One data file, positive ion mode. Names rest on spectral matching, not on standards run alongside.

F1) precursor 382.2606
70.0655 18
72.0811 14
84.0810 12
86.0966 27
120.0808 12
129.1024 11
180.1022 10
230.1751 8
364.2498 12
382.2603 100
Likely formula C21H35NO5 ([M+H]+, ion C21H36NO5+). Confidence 0.92. Eluted at 2.2 min.

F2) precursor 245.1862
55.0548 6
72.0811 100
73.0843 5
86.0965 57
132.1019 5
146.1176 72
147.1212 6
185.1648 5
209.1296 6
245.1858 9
Likely formula C12H24N2O3 ([M+H]+, ion C12H25N2O3+). Likely class: Carboxylic acids and derivatives. Confidence 1.00. Eluted at 2.2 min.

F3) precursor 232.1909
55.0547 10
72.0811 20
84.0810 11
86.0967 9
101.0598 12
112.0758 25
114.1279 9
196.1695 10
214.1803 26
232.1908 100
The ion is C12H26NO3+. Confidence 0.92. Eluted at 2.2 min.

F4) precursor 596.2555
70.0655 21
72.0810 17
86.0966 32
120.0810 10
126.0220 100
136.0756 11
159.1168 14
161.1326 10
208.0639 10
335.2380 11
Fragments: 126.0220 C2H8NO3S+, 86.0966 C5H12N+. Likely formula C26H45NO10S2 ([M+H]+, ion C26H46NO10S2+). Likely class: Steroids and steroid derivatives. Confidence 0.91. Eluted at 2.3 min.

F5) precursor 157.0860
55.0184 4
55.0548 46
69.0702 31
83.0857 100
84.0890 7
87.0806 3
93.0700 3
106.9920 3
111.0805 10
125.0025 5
Fragments: 83.0857 C6H11+, 69.0702 C5H9+, 55.0548 C4H7+. The ion is C8H13O3+. Confidence 1.00. Eluted at 2.3 min.

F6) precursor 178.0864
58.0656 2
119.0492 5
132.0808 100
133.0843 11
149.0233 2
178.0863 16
Likely formula C10H11NO2 ([M+H]+, ion C10H12NO2+). Confidence 0.94. Eluted at 2.3 min.
Candidates for C10H11NO2 [M+H]+, with the chance of each: 1,2,3,4-Tetrahydroisoquinoline-3-carboxylic acid, O=C(O)C1Cc2ccccc2CN1 (0.12) | O=C(O)C1NCCc2ccccc21 (0.03) | none of these (0.85)

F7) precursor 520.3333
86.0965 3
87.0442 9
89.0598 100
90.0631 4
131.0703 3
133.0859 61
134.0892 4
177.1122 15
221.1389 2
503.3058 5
[M+NH4]+, C22H46O12, OCCOCCOCCOCCOCCOCCOCCOCCOCCOCCOCCO, undecaethylene glycol [level 2]. Eluted at 2.4 min.

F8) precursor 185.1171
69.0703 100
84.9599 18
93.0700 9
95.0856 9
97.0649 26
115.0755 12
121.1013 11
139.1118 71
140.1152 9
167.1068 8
Best ion formula, uncertain: C10H17O3+. Confidence 0.83. Eluted at 2.4 min.
Candidates for C10H16O3 [M+H]+, with the chance of each: O=C(OCC=CCO)C1CCCC1 (in silico) (0.11) | CCC=CCC(=O)OCC=CCO (in silico) (0.06) | none of these (0.83)

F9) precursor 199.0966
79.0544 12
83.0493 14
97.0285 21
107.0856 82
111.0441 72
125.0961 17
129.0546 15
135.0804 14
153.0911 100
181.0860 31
Assigned ions: 181.0860 C10H13O3+, 153.0911 C9H13O2+, 111.0441 C6H7O2+, 107.0856 C8H11+. The ion is C10H15O4+. Confidence 1.00. Eluted at 2.4 min.

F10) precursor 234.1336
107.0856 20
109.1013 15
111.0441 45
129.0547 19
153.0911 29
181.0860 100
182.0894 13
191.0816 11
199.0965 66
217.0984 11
Assigned ions: 199.0965 C10H15O4+, 181.0860 C10H13O3+. Likely formula C10H16O5 ([M+NH4]+, ion C10H20NO5+). Confidence 0.98. Eluted at 2.4 min.

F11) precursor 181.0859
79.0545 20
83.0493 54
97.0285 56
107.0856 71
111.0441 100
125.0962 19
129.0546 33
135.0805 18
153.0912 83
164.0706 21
Best ion formula, uncertain: C10H13O3+. Confidence 0.73. Possibly an in-source product of F9. Eluted at 2.4 min.

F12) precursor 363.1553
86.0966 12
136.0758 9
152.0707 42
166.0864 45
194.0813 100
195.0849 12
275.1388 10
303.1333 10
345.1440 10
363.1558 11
Likely formula C18H22N2O6 ([M+H]+, ion C18H23N2O6+). Confidence 0.96. Eluted at 2.4 min.

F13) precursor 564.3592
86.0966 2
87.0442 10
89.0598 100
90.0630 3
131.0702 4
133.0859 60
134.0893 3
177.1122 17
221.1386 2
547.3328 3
C24H50O13, seen as [M+NH4]+. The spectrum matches dodecaethylene glycol, OCCOCCOCCOCCOCCOCCOCCOCCOCCOCCOCCOCCO (MSI level 2). Eluted at 2.4 min.

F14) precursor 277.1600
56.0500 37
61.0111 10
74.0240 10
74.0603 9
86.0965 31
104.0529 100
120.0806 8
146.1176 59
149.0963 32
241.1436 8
Likely formula C12H24N2O3S ([M+H]+, ion C12H25N2O3S+). Likely class: Carboxylic acids and derivatives. Confidence 0.95. Eluted at 2.5 min.
Candidates for C12H24N2O3S [M+H]+, with the chance of each: COC(=O)C(CC(C)C)NC(=O)C(N)CCSC (in silico) (0.18) | none of these (0.82)

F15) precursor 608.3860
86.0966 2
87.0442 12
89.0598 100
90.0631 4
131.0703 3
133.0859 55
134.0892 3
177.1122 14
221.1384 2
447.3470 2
C26H54O14, [M+NH4]+: HO-PEG13-OH or an isomer (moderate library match). OCCOCCOCCOCCOCCOCCOCCOCCOCCOCCOCCOCCOCCO. Eluted at 2.5 min.

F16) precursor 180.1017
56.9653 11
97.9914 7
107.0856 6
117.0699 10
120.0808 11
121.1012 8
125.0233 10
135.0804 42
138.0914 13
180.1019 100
The ion is C10H14NO2+. May be an in-source fragment. Confidence 0.99. Eluted at 2.5 min.

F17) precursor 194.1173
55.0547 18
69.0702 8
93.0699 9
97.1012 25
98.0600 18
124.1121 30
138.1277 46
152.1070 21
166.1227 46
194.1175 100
The ion is C11H16NO2+. Confidence 0.92. Eluted at 2.5 min.

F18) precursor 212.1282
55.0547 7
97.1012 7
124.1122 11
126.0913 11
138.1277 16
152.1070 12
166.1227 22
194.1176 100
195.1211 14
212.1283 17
The ion is C11H18NO3+. Confidence 1.00. Eluted at 2.6 min.

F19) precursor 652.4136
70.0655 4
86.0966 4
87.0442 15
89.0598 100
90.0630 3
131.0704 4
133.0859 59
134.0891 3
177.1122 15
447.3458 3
C28H58O15, [M+NH4]+: HO-PEG14-OH or an isomer (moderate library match). O(CCOCCOCCOCCOCCO)CCOCCOCCOCCOCCOCCOCCOCCOCCO. Eluted at 2.6 min.

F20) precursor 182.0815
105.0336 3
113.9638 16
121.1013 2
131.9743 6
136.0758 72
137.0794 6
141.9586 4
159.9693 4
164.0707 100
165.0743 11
Fragments: 164.0707 C9H10NO2+, 136.0758 C8H10NO+. Likely formula C9H11NO3 ([M+H]+, ion C9H12NO3+). Confidence 0.90. Eluted at 2.6 min.

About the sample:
Organism: Rattus norvegicus
Acquired on: Q Exactive
Material: feces
Study: ONR RatStudy
Tags: Sleep Deprivation
